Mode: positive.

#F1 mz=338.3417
{"mz": [53.0025, 53.0389, 55.0546, 57.0702, 67.0544, 69.0700, 71.0855, 79.0542, 81.0699, 83.0855, 85.1011, 86.0601, 93.0698, 95.0856, 97.0647, 97.1013, 100.0756, 107.0855, 109.1011, 111.1168, 114.0914, 163.1481], "abundance": [182, 66, 999, 723, 228, 796, 297, 216, 434, 547, 76, 160, 181, 353, 197, 492, 134, 78, 175, 71, 135, 69], "ion": ["", "", "C4H7+", "C4H9+", "C5H7+", "C5H9+", "C5H11+", "", "C6H9+", "C6H11+", "C6H13+", "C4H8NO+", "C7H9+", "C7H11+", "C6H9O+", "C7H13+", "C5H10NO+", "C8H11+", "C8H13+", "C8H15+", "C6H12NO+", "C12H19+ (C10H25NO lost)"]}
Call: C22H43NO, [M+H]+: FA 22:1 amide or an isomer (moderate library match). Observed at 309 s.

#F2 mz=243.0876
{"mz": [53.0390, 67.0544, 79.0543, 87.0440, 91.0543, 95.0491, 100.0758, 103.0543, 104.0495, 116.0495, 118.0651, 123.0442, 128.0495, 130.0652, 134.0601, 145.0761, 157.0636, 170.0713, 172.0870, 198.0664, 216.0768, 243.0876], "abundance": [193, 235, 63, 60, 334, 94, 63, 999, 136, 244, 365, 78, 88, 328, 67, 436, 123, 385, 648, 132, 307, 595], "ion": ["", "", "", "", "C7H7+ (C5H4N4O2 lost)", "C6H7O+ (C6H4N4O lost)", "", "C8H7+ (C4H4N4O2 lost)", "C7H6N+ (C5H5N3O2 lost)", "C8H6N+ (C4H5N3O2 lost)", "C8H8N+ (C4H3N3O2 lost)", "", "C9H6N+ (C3H5N3O2 lost)", "C9H8N+ (C3H3N3O2 lost)", "C8H8NO+ (C4H3N3O lost)", "C9H9N2+ (C3H2N2O2 lost)", "C9H7N3+•", "C10H8N3+ (C2H3NO2 lost)", "C10H10N3+ (C2HNO2 lost)", "C11H8N3O+ (CH3NO lost)", "C11H10N3O2+ (HCN lost)", "C12H11N4O2+ (precursor)"]}
Call: [M+H]+ of C12H10N4O2. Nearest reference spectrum lumichrome, Cc1cc2nc3[nH]c(=O)[nH]c(=O)c3nc2cc1C; the fit is partial, so an isomer is as likely. Observed at 337 s.

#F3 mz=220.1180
{"mz": [56.0134, 57.0702, 59.0494, 67.0544, 69.0700, 70.0289, 72.0445, 85.0648, 90.0550, 95.0492, 96.0810, 98.0237, 103.0754, 116.0343, 124.0758, 184.0970, 202.1075, 220.1181], "abundance": [61, 133, 64, 202, 83, 251, 143, 114, 999, 96, 41, 133, 88, 166, 143, 89, 128, 70], "ion": ["", "C4H9+ (C5H9NO5 lost)", "C3H7O+ (C6H11NO4 lost)", "C5H7+ (C4H11NO5 lost)", "C5H9+ (C4H9NO5 lost)", "C3H4NO+ (C6H14O4 lost)", "C3H6NO+ (C6H12O4 lost)", "C5H9O+ (C4H9NO4 lost)", "C3H8NO2+ (C6H10O3 lost)", "C6H7O+ (C3H11NO4 lost)", "C6H10N+ (C3H8O5 lost)", "C4H4NO2+ (C5H14O3 lost)", "C5H11O2+ (C4H7NO3 lost)", "C4H6NO3+ (C5H12O2 lost)", "C7H10NO+ (C2H8O4 lost)", "C9H14NO3+ (2 H2O lost)", "C9H16NO4+ (H2O lost)", "C9H18NO5+ (precursor)"]}
Call: pantothenic acid, C9H17NO5, [M+H]+, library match (level 2). SMILES CC(C)(CO)C(O)C(=O)NCCC(=O)O. Observed at 424 s.

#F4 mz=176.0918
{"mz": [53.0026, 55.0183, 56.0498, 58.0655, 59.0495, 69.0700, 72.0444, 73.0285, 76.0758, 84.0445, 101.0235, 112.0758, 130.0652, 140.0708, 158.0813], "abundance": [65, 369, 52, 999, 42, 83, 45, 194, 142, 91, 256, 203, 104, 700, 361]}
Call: No confident match or formula. Observed at 421 s.

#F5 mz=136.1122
{"mz": [91.0543, 93.0574, 106.0652, 107.0730, 108.0808, 109.0107, 121.0887, 136.1122], "abundance": [197, 103, 510, 999, 210, 71, 50, 368], "ion": ["C7H7+ (C2H7N lost)", "C6H7N+•", "C7H8N+ (C2H6 lost)", "C7H9N+•", "C7H10N+ (C2H4 lost)", "", "", "C9H14N+ (precursor)"]}
Call: [M+H]+, C9H13N, CCNc1cccc(C)c1, N-Ethyl-3-methylaniline [level 2]. Observed at 664 s.

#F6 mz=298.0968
{"mz": [61.0109, 75.0263, 119.0352, 136.0618, 137.0458], "abundance": [174, 93, 113, 999, 59], "ion": ["C2H5S+", "C3H7S+", "C5H3N4+ (C6H13NO3S lost)", "C5H6N5+ protonated adenine", "C5H5N4O+ (C6H11NO2S lost)"]}
Call: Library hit: 5'-methylthioadenosine; C11H15N5O3S; [M+H]+; CSCC1OC(n2cnc3c(N)ncnc32)C(O)C1O. Observed at 560 s.

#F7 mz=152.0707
{"mz": [57.9351, 65.0388, 82.0652, 92.0495, 97.0096, 110.0601, 111.0441, 115.9641, 116.9719, 133.9746, 148.9619, 152.0707], "abundance": [161, 337, 44, 107, 42, 999, 214, 297, 170, 137, 56, 406], "ion": ["", "C5H5+ (C3H5NO2 lost)", "C5H8N+ (C3H2O2 lost)", "C6H6N+ (C2H4O2 lost)", "", "C6H8NO+ (C2H2O lost)", "C6H7O2+ (C2H3N lost)", "", "", "", "", "C8H10NO2+ (precursor)"]}
Call: C8H9NO2, [M+H]+: 2-Acetamidophenol or an isomer (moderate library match). CC(=O)Nc1ccccc1O Alternative with the same formula: 3-Acetamidophenol (CC(=O)Nc1cccc(O)c1). Observed at 131 s.

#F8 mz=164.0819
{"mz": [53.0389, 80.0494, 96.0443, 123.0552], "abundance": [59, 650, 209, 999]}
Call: No confident match or formula. Observed at 514 s.

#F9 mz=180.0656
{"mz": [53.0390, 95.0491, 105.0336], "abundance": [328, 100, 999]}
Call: No annotation. Observed at 105 s.

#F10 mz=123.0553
{"mz": [53.0390, 80.0495, 96.0445, 123.0554], "abundance": [82, 945, 295, 999], "ion": ["C4H5+ (C2H2N2O lost)", "C5H6N+ (HNCO lost)", "C5H6NO+ (HCN lost)", "C6H7N2O+ (precursor)"]}
Call: Putatively Nicotinamide (C6H6N2O, [M+H]+): NC(=O)c1cccnc1. Observed at 493 s.

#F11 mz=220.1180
{"mz": [55.0182, 55.0546, 56.0134, 57.0702, 59.0494, 67.0544, 69.0700, 70.0288, 72.0444, 85.0648, 90.0550, 95.0491, 96.0808, 98.0237, 103.0754, 116.0343, 124.0758, 142.0863, 184.0969, 202.1075, 220.1181], "abundance": [48, 52, 71, 120, 80, 180, 55, 268, 142, 106, 999, 110, 49, 101, 59, 143, 144, 42, 98, 97, 62], "ion": ["C3H3O+ (C6H15NO4 lost)", "C4H7+ (C5H11NO5 lost)", "C2H2NO+ (C7H16O4 lost)", "C4H9+ (C5H9NO5 lost)", "C3H7O+ (C6H11NO4 lost)", "C5H7+ (C4H11NO5 lost)", "C5H9+ (C4H9NO5 lost)", "C3H4NO+ (C6H14O4 lost)", "C3H6NO+ (C6H12O4 lost)", "C5H9O+ (C4H9NO4 lost)", "C3H8NO2+ (C6H10O3 lost)", "C6H7O+ (C3H11NO4 lost)", "C6H10N+ (C3H8O5 lost)", "C4H4NO2+ (C5H14O3 lost)", "C5H11O2+ (C4H7NO3 lost)", "C4H6NO3+ (C5H12O2 lost)", "C7H10NO+ (C2H8O4 lost)", "C7H12NO2+ (C2H6O3 lost)", "C9H14NO3+ (2 H2O lost)", "C9H16NO4+ (H2O lost)", "C9H18NO5+ (precursor)"]}
Call: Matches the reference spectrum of pantothenic acid. Formula C9H17NO5, ion [M+H]+, structure C(CNC(=O)C(O)C(C)(C)CO)C(=O)O. Class: Organic oxygen compounds / Organooxygen compounds. Observed at 398 s.

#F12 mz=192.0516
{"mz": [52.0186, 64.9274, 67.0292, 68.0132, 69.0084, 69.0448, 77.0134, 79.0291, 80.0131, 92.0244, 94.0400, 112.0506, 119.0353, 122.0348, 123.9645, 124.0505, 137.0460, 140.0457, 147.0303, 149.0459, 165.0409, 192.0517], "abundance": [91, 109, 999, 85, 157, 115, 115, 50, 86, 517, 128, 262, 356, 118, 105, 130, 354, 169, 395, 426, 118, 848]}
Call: No confident match or formula. Observed at 467 s.

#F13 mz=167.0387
{"mz": [65.0387, 67.0292, 70.9825, 71.9903, 79.0290, 83.0492, 92.0244, 94.0400, 97.9934, 99.0012, 107.0479, 119.0353, 121.0510, 124.0506, 125.0043, 126.0121, 133.0509, 134.0587, 137.0459, 152.0152, 167.0387], "abundance": [16, 55, 37, 17, 16, 22, 92, 44, 33, 60, 19, 364, 39, 63, 219, 222, 24, 131, 53, 339, 999], "ion": ["", "C3H3N2+ (C3H4N2S lost)", "", "C2H2NS+ (C4H5N3 lost)", "C4H3N2+ (C2H4N2S lost)", "", "C4H2N3+ (C2H5NS lost)", "C4H4N3+ (C2H3NS lost)", "", "C3H3N2S+ (C3H4N2 lost)", "", "C5H3N4+ (CH4S lost)", "C5H5N4+ (CH2S lost)", "", "C4H3N3S+•", "C4H4N3S+ (C2H3N lost)", "C6H5N4+ (H2S lost)", "C6H6N4+•", "", "C5H4N4S+•", "C6H7N4S+ (precursor)"]}
Call: Neutral formula C6H6N4S ([M+H]+); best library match Thiopurine s-methylether, SMILES n1cnc(SC)c2[nH]cnc12. Class: Organoheterocyclic compounds > Imidazopyrimidines. Observed at 406 s.

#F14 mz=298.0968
{"mz": [61.0109, 75.0264, 119.0353, 136.0619, 137.0459], "abundance": [154, 80, 102, 999, 65], "ion": ["C2H5S+", "C3H7S+", "C5H3N4+ (C6H13NO3S lost)", "C5H6N5+ protonated adenine", "C5H5N4O+ (C6H11NO2S lost)"]}
Call: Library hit: 5'-methylthioadenosine; C11H15N5O3S; [M+H]+; CSCC1OC(n2cnc3c(N)ncnc32)C(O)C1O. Isomers are not excluded. Class: Nucleosides, nucleotides, and analogues / 5-deoxyribonucleosides. Observed at 624 s.

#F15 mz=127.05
{"mz": [53.0390, 54.0342, 56.0499, 81.0448, 82.0288, 84.0445, 86.0601, 86.0965, 109.0397, 110.0238, 127.0503], "abundance": [42, 254, 213, 77, 197, 330, 65, 250, 220, 644, 999], "ion": ["", "C3H4N+ (C2H3NO2 lost)", "C3H6N+ (C2HNO2 lost)", "C4H5N2+ (CH2O2 lost)", "C4H4NO+ (CH3NO lost)", "C4H6NO+ (HNCO lost)", "", "", "C5H5N2O+ (H2O lost)", "C5H4NO2+ (NH3 lost)", "C5H7N2O2+ (precursor)"]}
Call: C5H6N2O2, seen as [M+H]+. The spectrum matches Thymine, Cc1cnc(O)nc1O (MSI level 2). Observed at 405 s.

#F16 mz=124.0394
{"mz": [53.0390, 64.9274, 80.0495, 96.0444, 124.0394], "abundance": [41, 39, 450, 414, 999], "ion": ["C4H5+ (C2HNO2 lost)", "", "C5H6N+ (CO2 lost)", "C5H6NO+ (CO lost)", "C6H6NO2+ (precursor)"]}
Call: Neutral formula C6H5NO2 ([M+H]+); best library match nicotinic acid, SMILES O=C(O)c1cccnc1. Ambiguous: Isonicotinic acid (O=C(O)c1ccncc1) fits too. Observed at 453 s.

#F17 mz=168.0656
{"mz": [53.0390, 65.0388, 67.0544, 79.0542, 80.0495, 94.0652, 96.0444, 106.0652, 108.0444, 112.0393, 122.0601, 123.0677, 124.0394, 124.0759, 150.0187, 150.0551, 168.0655], "abundance": [119, 68, 323, 61, 102, 572, 611, 127, 75, 55, 186, 44, 206, 47, 115, 999, 131], "ion": ["C4H5+ (C4H5NO3 lost)", "C5H5+ (C3H5NO3 lost)", "C5H7+ (C3H3NO3 lost)", "C6H7+ (C2H3NO3 lost)", "", "C6H8N+ (C2H2O3 lost)", "", "C7H8N+ (CH2O3 lost)", "", "", "C7H8NO+ (CH2O2 lost)", "", "", "", "", "C8H8NO2+ (H2O lost)", "C8H10NO3+ (precursor)"]}
Call: [M+H]+ of C8H9NO3. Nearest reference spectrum Pyridoxal, Cc1ncc(CO)c(C=O)c1O; the fit is partial, so an isomer is as likely. Observed at 698 s.

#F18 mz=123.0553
{"mz": [53.0390, 80.0495, 96.0444, 123.0553], "abundance": [77, 901, 276, 999], "ion": ["C4H5+ (C2H2N2O lost)", "C5H6N+ (HNCO lost)", "C5H6NO+ (HCN lost)", "C6H7N2O+ (precursor)"]}
Call: Putatively Nicotinamide (C6H6N2O, [M+H]+): NC(=O)c1cccnc1 Could also be Isonicotinamide (NC(=O)c1ccncc1). (Organoheterocyclic compounds > Pyridines and derivatives). Observed at 537 s.

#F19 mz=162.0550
{"mz": [53.0390, 65.0388, 68.9972, 79.0542, 89.0386, 92.0496, 106.0652, 107.0492, 111.0441, 116.0496, 117.0573, 120.0444, 121.0396, 133.0523, 134.0600, 144.0444, 144.0560, 162.0550], "abundance": [28, 65, 8, 86, 36, 14, 129, 78, 12, 21, 20, 79, 13, 47, 137, 40, 7, 999], "ion": ["", "", "", "C6H7+ (C3HNO2 lost)", "C7H5+ (C2H3NO2 lost)", "", "C7H8N+ (C2O2 lost)", "C7H7O+ (C2HNO lost)", "", "C8H6N+ (CH2O2 lost)", "", "", "", "C8H7NO+•", "C8H8NO+ (CO lost)", "C9H6NO+ (H2O lost)", "", "C9H8NO2+ (precursor)"]}
Call: [M+H]+ of C9H7NO2. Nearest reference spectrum Jineol, Oc1cnc2c(O)cccc2c1; the fit is partial, so an isomer is as likely. Observed at 564 s.

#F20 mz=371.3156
{"mz": [53.0026, 55.0546, 57.0702, 59.0494, 71.0856, 83.0492, 91.0574, 101.0598, 111.0442, 129.0546, 147.0653], "abundance": [80, 999, 435, 220, 334, 329, 142, 811, 195, 515, 610], "ion": ["", "C4H7+", "C4H9+", "C3H7O+", "C5H11+", "C5H7O+", "", "C5H9O2+", "C6H7O2+", "C6H9O3+", ""]}
Call: Level 2: Di(2-ethylhexyl) adipate | C22H42O4 | [M+H]+ | O=C(CCCCC(=O)OCC(CC)CCCC)OCC(CC)CCCC. Observed at 302 s.

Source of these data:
Instrument: Q Exactive
Run type: standard
Method: MS/MS fragmentation, positive mode
Material: metabolite standard mixture 2 (amino acids, organic acids, sugars, lactones, carnitine, choline)
Study: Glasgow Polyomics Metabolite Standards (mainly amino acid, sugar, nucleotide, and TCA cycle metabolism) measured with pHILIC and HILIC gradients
Keywords: Metabolite Standards, Reference Compounds, Amino acids, Sugars, TCA cycle intermediates, pHILIC
Accession: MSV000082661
